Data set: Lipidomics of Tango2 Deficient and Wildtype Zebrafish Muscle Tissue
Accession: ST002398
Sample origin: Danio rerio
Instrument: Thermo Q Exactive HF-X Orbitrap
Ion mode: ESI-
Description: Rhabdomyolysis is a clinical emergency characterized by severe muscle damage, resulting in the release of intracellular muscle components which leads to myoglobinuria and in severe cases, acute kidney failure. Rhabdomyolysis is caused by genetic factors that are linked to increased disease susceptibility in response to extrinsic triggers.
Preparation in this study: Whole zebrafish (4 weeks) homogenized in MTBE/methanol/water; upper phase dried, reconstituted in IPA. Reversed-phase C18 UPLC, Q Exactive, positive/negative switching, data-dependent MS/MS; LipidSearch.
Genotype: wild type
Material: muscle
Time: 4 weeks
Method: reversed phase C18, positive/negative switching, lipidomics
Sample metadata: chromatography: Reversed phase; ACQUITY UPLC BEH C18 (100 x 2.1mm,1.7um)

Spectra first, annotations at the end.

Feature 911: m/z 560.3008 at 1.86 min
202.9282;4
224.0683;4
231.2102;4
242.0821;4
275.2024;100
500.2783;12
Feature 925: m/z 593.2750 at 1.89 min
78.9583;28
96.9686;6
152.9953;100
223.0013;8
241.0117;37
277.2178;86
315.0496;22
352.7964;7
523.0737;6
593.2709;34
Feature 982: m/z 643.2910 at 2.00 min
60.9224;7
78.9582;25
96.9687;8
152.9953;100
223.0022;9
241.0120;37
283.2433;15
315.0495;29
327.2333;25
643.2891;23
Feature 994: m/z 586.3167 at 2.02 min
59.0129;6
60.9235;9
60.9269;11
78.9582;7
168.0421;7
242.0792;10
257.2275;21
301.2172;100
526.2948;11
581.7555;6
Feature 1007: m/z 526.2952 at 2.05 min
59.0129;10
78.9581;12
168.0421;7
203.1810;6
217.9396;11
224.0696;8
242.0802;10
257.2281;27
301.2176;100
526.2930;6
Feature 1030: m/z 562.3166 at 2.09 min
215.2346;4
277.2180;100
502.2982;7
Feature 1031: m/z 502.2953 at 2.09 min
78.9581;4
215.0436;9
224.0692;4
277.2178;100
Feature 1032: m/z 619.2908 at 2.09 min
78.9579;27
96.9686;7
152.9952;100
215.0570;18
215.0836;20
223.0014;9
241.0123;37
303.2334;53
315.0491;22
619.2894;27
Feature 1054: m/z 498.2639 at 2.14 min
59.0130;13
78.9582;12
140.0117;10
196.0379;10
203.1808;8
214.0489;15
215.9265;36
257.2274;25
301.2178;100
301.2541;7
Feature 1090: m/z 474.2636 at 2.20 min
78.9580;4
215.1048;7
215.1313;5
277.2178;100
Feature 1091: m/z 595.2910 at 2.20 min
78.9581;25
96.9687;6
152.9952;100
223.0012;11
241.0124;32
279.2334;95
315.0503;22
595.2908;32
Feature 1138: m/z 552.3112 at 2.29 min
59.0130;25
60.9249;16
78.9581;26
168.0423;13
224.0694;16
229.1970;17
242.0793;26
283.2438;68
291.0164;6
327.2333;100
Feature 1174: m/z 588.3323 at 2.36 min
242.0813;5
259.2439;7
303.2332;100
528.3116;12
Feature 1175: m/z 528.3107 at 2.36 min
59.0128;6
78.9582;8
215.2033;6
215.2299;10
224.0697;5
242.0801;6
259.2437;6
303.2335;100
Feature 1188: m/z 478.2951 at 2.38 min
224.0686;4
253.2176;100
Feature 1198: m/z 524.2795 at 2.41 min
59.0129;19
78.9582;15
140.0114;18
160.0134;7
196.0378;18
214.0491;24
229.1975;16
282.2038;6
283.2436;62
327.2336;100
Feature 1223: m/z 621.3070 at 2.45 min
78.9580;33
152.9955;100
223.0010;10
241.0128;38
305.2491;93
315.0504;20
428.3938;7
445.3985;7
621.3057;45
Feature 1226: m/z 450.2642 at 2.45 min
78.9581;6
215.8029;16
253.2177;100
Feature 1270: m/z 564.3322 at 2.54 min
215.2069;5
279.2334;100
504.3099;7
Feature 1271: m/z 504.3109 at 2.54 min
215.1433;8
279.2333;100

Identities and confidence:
911 (560.3008): Fragments are those of a lysophosphatidylcholine. Mass fits LPC 18:4, C26H46NO7P, as [M+HCOO]-.
Fragment ions: 242.0821 C7H17NO6P-; 275.2024 C18H27O2-
925 (593.2750): Fragments are those of a lysophosphatidylinositol. Mass fits LPI 18:3, C27H47O12P, as [M-H]-.
Fragment ions: 277.2178 C18H29O2-; 315.0496 C9H16O10P-; 593.2709 precursor
982 (643.2910): [M-H]- of LPI 22:6, C31H49O12P (rule-based lipid annotation).
Fragment ions: 223.0022 C6H8O7P-; 241.0120 C6H10O8P-; 283.2433 C21H31-; 315.0495 C9H16O10P-; 643.2891 precursor
994 (586.3167): lysophosphatidylcholine; LPC 20:5; C28H48NO7P; [M+HCOO]-.
Fragment ions: 257.2275 C19H29-; 526.2948 C27H45NO7P- (loss of C2H4O2)
1007 (526.2952): C27H45NO7P-; most likely C27H46NO7P as [M-H]-. No structure assigned. Likely class: Glycerophospholipids.
Chance of each structure for C27H46NO7P [M-H]-: CCC=CCC=CCC=CCC=CCC=CCCCC(=O)OCC(O)COP(=O)(O)OCCN(C)C (in silico), p=0.15; other, p=0.85
Fragment ions: 203.1810 C15H23-; 224.0696 C7H15NO5P-; 242.0802 C7H17NO6P-; 257.2281 C19H29-; 301.2176 C20H29O2-; 526.2930 precursor
1030 (562.3166): [M+HCOO]- of LPC 18:3, C26H48NO7P (rule-based lipid annotation).
Fragment ions: 277.2180 C18H29O2-; 502.2982 C25H45NO7P- (loss of C2H4O2)
1031 (502.2953): C25H45NO7P-; most likely C25H46NO7P as [M-H]-. No structure assigned. Likely class: Glycerophospholipids.
Chance of each structure for C25H46NO7P [M-H]-: CCC=CCC=CCC=CCCCCCCCC(=O)OCC(O)COP(=O)(O)OCCN(C)C, p=0.43; other, p=0.57
Fragment ions: 277.2178 C18H29O2-
1032 (619.2908): Level 3: LPI 20:4 | C29H49O12P | [M-H]-.
Fragment ions: 215.0570 C9H11O6-; 223.0014 C6H8O7P-; 241.0123 C6H10O8P-; 303.2334 C20H31O2-; 315.0491 C9H16O10P-; 619.2894 precursor
1054 (498.2639): Lipid: LPE 20:5 (C25H42NO7P, [M-H]-).
Fragment ions: 140.0117 C2H7NO4P-; 203.1808 C15H23-; 214.0489 C5H13NO6P-; 301.2178 C20H29O2- (loss of C5H12NO5P); 301.2541 C21H33O- (loss of C4H8NO6P)
1090 (474.2636): lysophosphatidylethanolamine; LPE 18:3; C23H42NO7P; [M-H]-.
Fragment ions: 277.2178 C18H29O2- (loss of C5H12NO5P)
1091 (595.2910): Fragments are those of a lysophosphatidylinositol. Mass fits LPI 18:2, C27H49O12P, as [M-H]-. Double-bond position and branching are not determined.
Fragment ions: 241.0124 C6H10O8P-; 279.2334 C18H31O2-; 315.0503 C9H16O10P-; 595.2908 precursor
1138 (552.3112): C29H47NO7P-; most likely C29H48NO7P as [M-H]-. No structure assigned. Likely class: Glycerophospholipids.
Chance of each structure for C29H48NO7P [M-H]-: CCC=CCC=CCC=CCC=CCC=CCC=CCCC(=O)OCC(O)COP(=O)(O)OCCN(C)C (in silico), p=0.13; other, p=0.87
Fragment ions: 224.0694 C7H15NO5P-; 229.1970 C17H25-; 283.2438 C21H31-
1174 (588.3323): Fragments are those of a lysophosphatidylcholine. Mass fits LPC 20:4, C28H50NO7P, as [M+HCOO]-.
Fragment ions: 242.0813 C7H17NO6P-; 259.2439 C19H31-; 303.2332 C20H31O2-; 528.3116 C27H47NO7P- (loss of C2H4O2)
1175 (528.3107): C27H47NO7P-; most likely C27H48NO7P as [M-H]-. No structure assigned. Likely class: Glycerophospholipids.
Fragment ions: 215.2033 C13H27O2-; 224.0697 C7H15NO5P-; 242.0801 C7H17NO6P-; 259.2437 C19H31-; 303.2335 C20H31O2-
1188 (478.2951): C23H45NO7P-; most likely C23H46NO7P as [M-H]-. No structure assigned. Likely class: Glycerophospholipids.
Chance of each structure for C23H46NO7P [M-H]-: CCCCCCC=CCCCCCCCC(=O)OCC(O)COP(=O)(O)OCCN(C)C (in silico), p=0.15; other, p=0.85
Fragment ions: 253.2176 C16H29O2-
1198 (524.2795): Lipid: LPE 22:6 (C27H44NO7P, [M-H]-).
Fragment ions: 140.0114 C6H4O4-•; 214.0491 C5H13NO6P-; 229.1975 C17H25-; 283.2436 C21H31-
1223 (621.3070): LPI 20:3, C29H51O12P, [M-H]-; lysophosphatidylinositol by its class-specific fragments. The chain is known only by its carbons and double bonds.
Fragment ions: 241.0128 C6H10O8P-; 305.2491 C20H33O2-; 315.0504 C9H16O10P-; 621.3057 precursor
1226 (450.2642): lysophosphatidylethanolamine; LPE 16:1; C21H42NO7P; [M-H]-.
Fragment ions: 253.2177 C16H29O2- (loss of C5H12NO5P)
1270 (564.3322): Lipid: LPC 18:2 (C26H50NO7P, [M+HCOO]-).
Fragment ions: 279.2334 C18H31O2-; 504.3099 C25H47NO7P- (loss of C2H4O2)
1271 (504.3109): C25H47NO7P-; most likely C25H48NO7P as [M-H]-. No structure assigned. Likely class: Glycerophospholipids.
Chance of each structure for C25H48NO7P [M-H]-: CCCCCC=CCC=CCCCCCCCC(=O)OCC(O)COP(=O)(O)OCCN(C)C (in silico), p=0.13; CCCCCC=CCC=CCCCCCCCC(=O)OC(CO)COP(=O)(O)OCCN(C)C, p=0.13; other, p=0.74
Fragment ions: 279.2333 C18H31O2-
